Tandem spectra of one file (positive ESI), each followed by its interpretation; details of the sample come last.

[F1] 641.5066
m/z 95.085, 13 C7H11+; 109.100, 7 C8H13+; 119.085, 6 C9H11+; 121.101, 7 C9H13+; 133.100, 7 C10H13+; 135.116, 7 C10H15+; 145.100, 5 C11H13+; 161.131, 5 C12H17+; 173.131, 6 C13H17+; 175.146, 8 C13H19+; 187.146, 6; 189.162, 8 C14H21+; 201.162, 8 C15H21+; 203.178, 13 C15H23+; 269.224, 12 C20H29+; 285.219, 15 C20H29O+; 287.235, 19 C20H31O+; 313.250, 11 C22H33O+; 337.271, 13 C21H37O3+; 549.461, 14; 623.499, 12 C41H67O4+; 641.509, 100 C41H69O5+ precursor
Call: Ion C41H69O5+, likely [M+H]+ of C41H68O5; structure open. Estimated probability 0.93. Retention time: 56.6 min.

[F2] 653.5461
m/z 91.054, 70 C7H7+; 93.069, 55 C7H9+; 95.085, 100 C7H11+; 97.101, 31 C7H13+; 105.069, 50 C8H9+; 107.085, 31 C8H11+; 109.100, 61 C8H13+; 111.116, 14 C8H15+; 117.069, 49 C9H9+; 119.085, 54 C9H11+; 121.100, 25 C9H13+; 123.116, 23 C9H15+; 129.069, 17 C10H9+; 131.085, 68 C10H11+; 133.100, 33 C10H13+; 143.084, 15 C11H11+; 145.100, 39 C11H13+; 147.116, 20 C11H15+; 159.116, 28 C12H15+; 173.131, 13 C13H17+; 201.162, 15 C15H21+; 653.545, 52 C43H73O4+ precursor
Call: Composition C43H73O4+; not identified further. Class: Glycerolipids. Estimated probability 0.98. Retention time: 56.6 min.

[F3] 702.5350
m/z 313.256, 5; 339.281, 30; 364.249, 100; 365.172, 3; 390.243, 28; 684.526, 16 C39H75NO6P+
Call: Composition C39H77NO7P+; not identified further. Class: Glycerophospholipids. Estimated probability 0.97. Retention time: 57.3 min.

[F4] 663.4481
m/z 383.138, 2 C22H24O4P+; 439.200, 21 C26H32O4P+; 495.263, 100 C30H40O4P+; 551.325, 41 C34H48O4P+; 607.387, 6 C38H56O4P+
Call: [M+H]+, C42H63O4P, CC(C)(C)c1ccc(OP(=O)(Oc2ccc(C(C)(C)C)cc2C(C)(C)C)Oc2ccc(C(C)(C)C)cc2C(C)(C)C)c(C(C)(C)C)c1, Tris(2,4-di-tert-butylphenyl)phosphate [level 2]. Class: Organic acids and derivatives > Organic phosphoric acids and derivatives. Retention time: 57.9 min.

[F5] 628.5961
m/z 95.085, 3; 121.100, 2; 223.062, 3; 250.252, 3; 252.267, 11 C17H34N+; 262.251, 28 C18H32N+; 264.267, 100 C18H34N+; 280.262, 6 C18H34NO+; 282.277, 21 C18H36NO+; 388.355, 2; 390.370, 2; 610.587, 31 C42H76NO+; 628.594, 7 C42H78NO2+ precursor
Call: Lipid: Cer 18:1;O2/24:2 (C42H79NO3, [M+H-H2O]+). Double-bond positions are not determined. Retention time: 58.6 min.

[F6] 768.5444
m/z 95.085, 4; 97.101, 3; 109.100, 3; 120.965, 58; 124.999, 3; 145.997, 4 C2H6NNaO3P+; 146.980, 4; 164.007, 97 C2H8NNaO4P+; 184.072, 99; 185.076, 4; 265.250, 4; 267.267, 3; 341.303, 10 C21H41O3+; 441.235, 6 C21H39NaO6P+; 443.251, 3; 563.536, 3; 605.546, 83; 627.527, 100 C39H72NaO4+; 645.538, 3; 709.508, 4; 725.503, 16 C39H75NaO8P+; 768.544, 4 C41H80NNaO8P+ precursor
Call: Composition C41H80NNaO8P+; not identified further. Class: Glycerophospholipids. Estimated probability 0.97. Retention time: 58.7 min.

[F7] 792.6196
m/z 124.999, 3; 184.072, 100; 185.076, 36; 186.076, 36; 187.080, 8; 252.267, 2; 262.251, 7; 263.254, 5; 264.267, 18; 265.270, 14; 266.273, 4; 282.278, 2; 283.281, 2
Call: Unassigned. Retention time: 58.7 min.

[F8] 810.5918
m/z 124.999, 2; 146.981, 53 C2H5NaO4P+; 184.072, 100; 467.252, 3; 605.547, 26; 627.528, 62; 751.520, 32; 810.593, 18 C44H86NNaO8P+ precursor
Call: Tentative: PC 36:1 (C44H86NO8P, [M+Na]+). Compound class: phosphatidylcholine. Retention time: 58.9 min.

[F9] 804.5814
m/z 91.054, 4; 93.069, 4 C7H9+; 95.085, 4 C7H11+; 105.069, 3; 107.085, 3; 109.100, 2; 117.069, 3; 119.085, 4; 121.100, 3; 124.999, 2; 131.085, 4; 133.100, 3; 145.100, 3; 159.116, 2; 184.072, 100 C5H15NO4P+; 294.313, 9 C20H40N+; 392.290, 11 C20H43NO4P+; 413.302, 28 C27H41O3+
Call: Composition C47H83NO7P+; not identified further. Class: Glycerophospholipids. Estimated probability 0.98. Retention time: 59.1 min.

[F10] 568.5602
m/z 95.085, 3; 109.101, 2; 266.282, 23 C18H36N+; 284.293, 64 C18H38NO+; 302.303, 9 C18H40NO2+; 532.542, 7 C36H70NO+; 550.552, 100 C36H72NO2+
Call: Lipid Cer 36:0;O2 (C36H73NO3, [M+H]+); chains and positions are not fixed. Estimated probability 0.94. Retention time: 59.2 min.

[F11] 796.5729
m/z 91.054, 2; 95.085, 5 C7H11+; 105.069, 2; 109.101, 3; 119.085, 3; 124.999, 3; 133.100, 2; 184.072, 100 C5H15NO4P+; 203.178, 4; 369.334, 19 C23H45O3+; 655.561, 36 C43H75O4+
Call: Composition C45H83NO8P+; not identified further. Class: Glycerophospholipids. Estimated probability 0.99. Retention time: 59.2 min.

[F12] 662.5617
m/z 95.085, 16 C7H11+; 97.099, 6; 109.148, 7; 121.101, 11 C9H13+; 123.116, 10 C9H15+; 150.026, 6; 172.825, 7; 184.072, 11 C9H12O4+•; 263.240, 7; 273.257, 7; 314.274, 24; 316.102, 6; 337.272, 92 C21H37O3+; 339.284, 10; 365.302, 100 C23H41O3+; 439.945, 9; 516.258, 8; 627.530, 63 C41H71O4+; 645.543, 26 C41H73O5+
Call: Best ion formula, uncertain: C41H76NO5+. Retention time: 59.3 min.

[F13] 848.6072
m/z 91.054, 11 C7H7+; 93.069, 7 C7H9+; 95.085, 21 C7H11+; 97.101, 5 C7H13+; 105.069, 7 C8H9+; 107.085, 7 C8H11+; 109.101, 10 C8H13+; 119.085, 12 C9H11+; 121.100, 12 C9H13+; 123.116, 9 C9H15+; 131.085, 6 C10H11+; 133.100, 8 C10H13+; 135.116, 9 C10H15+; 147.116, 5 C11H15+; 171.116, 5 C13H15+; 184.072, 100 C5H15NO4P+; 203.178, 11 C15H23+; 329.318, 5 C24H41+; 330.278, 7 C22H36NO+; 347.328, 9 C24H43O+; 421.364, 52 C27H49O3+; 707.592, 89 C47H79O4+
Call: Formula only (level 4): ion C49H87NO8P+; adduct uncertain. Retention time: 59.6 min.

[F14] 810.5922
m/z 184.005, 21; 627.535, 18 C44H69NO+•; 629.622, 3; 630.626, 2; 648.622, 2; 669.575, 42 C44H77O4+; 750.905, 8; 751.525, 100 C43H76O8P+; 752.587, 2
Call: Fragments are those of a phosphatidylethanolamine. Mass fits PE 41:4, C46H84NO8P, as [M+H]+. Retention time: 59.9 min.

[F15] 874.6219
m/z 91.054, 10 C7H7+; 93.069, 6 C7H9+; 95.085, 15 C7H11+; 105.069, 5 C8H9+; 107.085, 4 C8H11+; 109.100, 7 C8H13+; 117.069, 4; 119.085, 4; 121.100, 5 C9H13+; 123.116, 3; 124.999, 6 C2H6O4P+; 131.085, 7 C10H11+; 133.101, 3; 135.116, 4 C10H15+; 145.100, 3; 184.072, 100 C5H15NO4P+; 356.292, 2; 421.366, 2; 733.603, 5
Call: Composition C51H89NO8P+; not identified further. Class: Glycerophospholipids. Estimated probability 0.93. Retention time: 60.0 min.

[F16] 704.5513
m/z 184.072, 55 C5H15NO4P+; 185.075, 5; 257.245, 3; 294.313, 4 C20H40N+; 313.271, 100 C19H37O3+; 341.303, 15 C21H41O3+; 364.259, 3; 392.290, 18 C20H43NO4P+
Call: ether phosphatidylcholine; PC O-31:1; C39H78NO7P; [M+H]+. Sum composition; the individual chains are not resolved. Retention time: 60.0 min.

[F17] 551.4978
m/z 95.085, 49 C7H11+; 97.101, 15 C7H13+; 109.101, 35 C8H13+; 111.116, 6 C8H15+; 123.116, 19 C9H15+; 125.132, 4 C9H17+; 137.131, 9 C10H17+; 139.147, 1; 151.147, 5 C11H19+; 165.163, 3 C12H21+; 179.178, 1; 221.225, 6 C16H29+; 239.235, 28 C16H31O+; 551.499, 100 C35H67O4+ precursor
Call: Composition C35H67O4+; not identified further. Class: Glycerolipids. Estimated probability 1.00. Retention time: 60.1 min.

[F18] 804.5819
m/z 91.054, 6 C7H7+; 93.069, 6 C7H9+; 95.085, 5 C7H11+; 105.069, 4 C8H9+; 107.085, 4; 117.069, 3; 119.085, 5 C9H11+; 120.965, 5; 121.100, 3; 124.999, 3; 131.085, 5 C10H11+; 133.100, 4; 145.100, 4; 147.116, 2; 164.007, 5; 184.072, 100 C5H15NO4P+; 185.075, 3; 322.344, 13 C22H44N+; 385.271, 53 C25H37O3+; 420.321, 15 C22H47NO4P+; 663.557, 2; 761.532, 3
Call: Composition C47H83NO7P+; not identified further. Class: Glycerophospholipids. Estimated probability 1.00. Retention time: 60.1 min.

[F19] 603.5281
m/z 91.054, 9 C7H7+; 93.069, 8 C7H9+; 95.085, 18 C7H11+; 105.069, 12 C8H9+; 109.100, 13 C8H13+; 119.085, 21 C9H11+; 121.100, 24 C9H13+; 131.085, 12 C10H11+; 133.100, 29 C10H13+; 135.116, 16 C10H15+; 145.100, 11 C11H13+; 147.116, 12 C11H15+; 161.131, 12 C12H17+; 175.146, 10 C13H19+; 185.131, 8 C14H17+; 189.162, 12 C14H21+; 203.178, 42 C15H23+; 217.193, 31 C16H25+; 231.209, 10 C17H27+; 297.256, 29 C22H33+; 315.266, 100 C22H35O+; 389.301, 12 C25H41O3+
Call: Composition C39H71O4+; not identified further. Estimated probability 0.97. Retention time: 60.2 min.

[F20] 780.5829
m/z 91.054, 3; 93.069, 5 C7H9+; 95.085, 7 C7H11+; 105.069, 4; 107.085, 4 C8H11+; 109.101, 3; 119.085, 3; 121.100, 5 C9H13+; 133.100, 3; 135.116, 4; 145.100, 2; 147.116, 2; 184.072, 3; 294.314, 15 C20H40N+; 389.302, 100 C25H41O3+; 392.290, 21 C20H43NO4P+; 417.334, 4 C27H45O3+
Call: Composition C45H83NO7P+; not identified further. Class: Glycerophospholipids. Estimated probability 1.00. Retention time: 60.3 min.

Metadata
Source: Mus musculus
Sample metadata: strain: C57BL/6J; material: lung; method: LC-MS/MS lipidomics, HSS T3 column, Velos Orbitrap, positive mode
Study: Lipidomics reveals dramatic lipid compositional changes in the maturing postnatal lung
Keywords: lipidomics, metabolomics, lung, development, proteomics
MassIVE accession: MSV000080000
